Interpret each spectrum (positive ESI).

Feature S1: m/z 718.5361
Dominant (above 50% of base peak): 577.5178 [C37H69O4+ (loss of C2H8NO4P)] / 578.5193
Intermediate (10-50%): 109.0889 / 184.0690 / 239.2324 / 247.2358 / 265.2416 / 313.2625 / 339.2861 [C21H39O3+] / 575.4471 / 575.5082 / 576.5014 / 578.4658 / 579.5140 [C33H72O5P+ (loss of C6H5NO3)]
Minor (below 10%): 95.0451 / 95.0842 [C7H11+] / 107.0741 / 111.1080 / 121.0899 / 136.0654 / 155.1566 / 165.1572 / 179.1834 / 185.0387 / 309.2852 / 310.2301 / 340.2899 / 577.4280
Assignment: Ion formula C39H77NO8P+; adduct and structure open. Confidence 1.00. It comes off at 6.7 min.

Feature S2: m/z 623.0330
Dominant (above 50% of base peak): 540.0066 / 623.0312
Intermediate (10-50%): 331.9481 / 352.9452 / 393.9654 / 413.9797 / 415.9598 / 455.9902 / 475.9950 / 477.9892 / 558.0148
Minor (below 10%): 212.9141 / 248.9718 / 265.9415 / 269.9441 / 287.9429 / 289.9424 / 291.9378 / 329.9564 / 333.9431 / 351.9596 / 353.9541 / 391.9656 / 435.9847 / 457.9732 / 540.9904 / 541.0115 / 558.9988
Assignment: Unknown. It comes off at 7.5 min.

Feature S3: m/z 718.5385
Dominant (above 50% of base peak): 577.5190 [C37H69O4+ (loss of C2H8NO4P)]
Intermediate (10-50%): 184.0721 [C5H15NO4P+] / 239.2303 / 575.5168 [C34H72O4P+ (loss of C5H5NO4)] / 576.5042 / 578.5187
Minor (below 10%): 95.0638 / 97.0992 / 107.0770 / 109.0946 / 111.1130 / 151.1398 / 165.1486 / 177.1515 / 239.1944 / 240.2253 / 265.2543 [C18H33O+] / 266.2563 / 308.2885 / 309.2857 / 313.1739 / 313.2704 [C19H37O3+] / 339.2348 / 339.2681 / 575.4641 [C36H63O5+ (loss of C3H14NO3P)] / 576.4472 / 577.3584 / 579.5014 [C36H67O5+ (loss of C3H10NO3P)]
Assignment: Ion formula C39H77NO8P+; adduct and structure open. Confidence 1.00. It comes off at 7.7 min.

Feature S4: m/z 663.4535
Dominant (above 50% of base peak): 495.2644 [C30H40O4P+ (loss of C12H24)] / 551.3257 [C34H48O4P+ (loss of C8H16)]
Intermediate (10-50%): 383.1396 [C22H24O4P+] / 439.2023 [C26H32O4P+] / 495.1977 / 496.2620 / 552.3294 / 607.3904 [C38H56O4P+ (loss of C4H8)] / 608.3882
Minor (below 10%): 136.0572 / 327.0723 / 439.1305 / 440.1430 / 440.2018 / 495.0789 / 497.2584 / 551.2043 / 551.2450 / 552.2796 / 553.3425 / 661.4922 / 663.4465 [C42H64O4P+ (precursor)]
Assignment: Level 2: Tris(2,4-di-tert-butylphenyl)phosphate | C42H63O4P | [M+H]+ | CC(C)(C)c1ccc(OP(=O)(Oc2ccc(C(C)(C)C)cc2C(C)(C)C)Oc2ccc(C(C)(C)C)cc2C(C)(C)C)c(C(C)(C)C)c1. It comes off at 9.8 min.

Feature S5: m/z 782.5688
Dominant (above 50% of base peak): 184.0706
Intermediate (10-50%): 146.9776 / 599.5039 / 643.5322
Minor (below 10%): 577.5206 / 600.5056 / 644.5243 / 723.4946 [C39H73NaO8P+ (loss of C3H9N)] / 724.4950 / 782.5651 [C42H82NNaO8P+ (precursor)]
Assignment: Ion formula C42H82NNaO8P+; adduct and structure open. Confidence 0.97. It comes off at 10.6 min.

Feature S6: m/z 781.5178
Dominant (above 50% of base peak): 645.5457 / 646.5484
Intermediate (10-50%): 146.9794 / 184.0712 / 599.5060 / 723.4979
Minor (below 10%): 158.9618 [C3H5KO3P+] / 184.0351 / 577.5179 / 578.5443 / 600.5081 / 643.5185 / 645.3542 / 645.4045 / 647.5198 / 724.5089
Assignment: Ion formula C42H79KO8P+; adduct and structure open. Another ion of the same compound would help confirm this. Confidence 0.91. It comes off at 10.9 min.

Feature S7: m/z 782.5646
Dominant (above 50% of base peak): 184.0706
Intermediate (10-50%): 146.9781 / 599.4928 / 645.5389 / 646.5427 / 723.4839
Minor (below 10%): 124.9920 / 158.9637 / 164.9870 / 185.0770 [C7H14NaO4+] / 577.5234 [C37H69O4+] / 578.5286 / 600.4925 / 647.5206 / 724.5039 / 782.5676 [C42H82NNaO8P+ (precursor)]
Assignment: Ion formula C42H82NNaO8P+; adduct and structure open. Confidence 0.97. It comes off at 11.2 min.

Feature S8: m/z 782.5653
Dominant (above 50% of base peak): 184.0695
Intermediate (10-50%): 146.9769 / 599.4998
Minor (below 10%): 124.9929 / 577.4571 / 577.5179 / 578.5276 / 600.5020 / 647.5479 / 648.5552 / 723.4515 / 723.4990 [C39H73NaO8P+ (loss of C3H9N)] / 724.4930 [C38H72NNaO8P+ (loss of C4H10)] / 782.5673 [C42H82NNaO8P+ (precursor)]
Assignment: Ion formula C42H82NNaO8P+; adduct and structure open. Class: Glycerophospholipids. Confidence 0.97. It comes off at 11.7 min.

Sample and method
Source given for the study: animalia
Acquired on: maXis
Preparation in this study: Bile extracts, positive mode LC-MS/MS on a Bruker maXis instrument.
Material: bile
Method: positive mode LC-MS/MS, maXis
Dataset: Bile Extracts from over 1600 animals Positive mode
Keywords: Bile Acids, Animals, Bile Salts
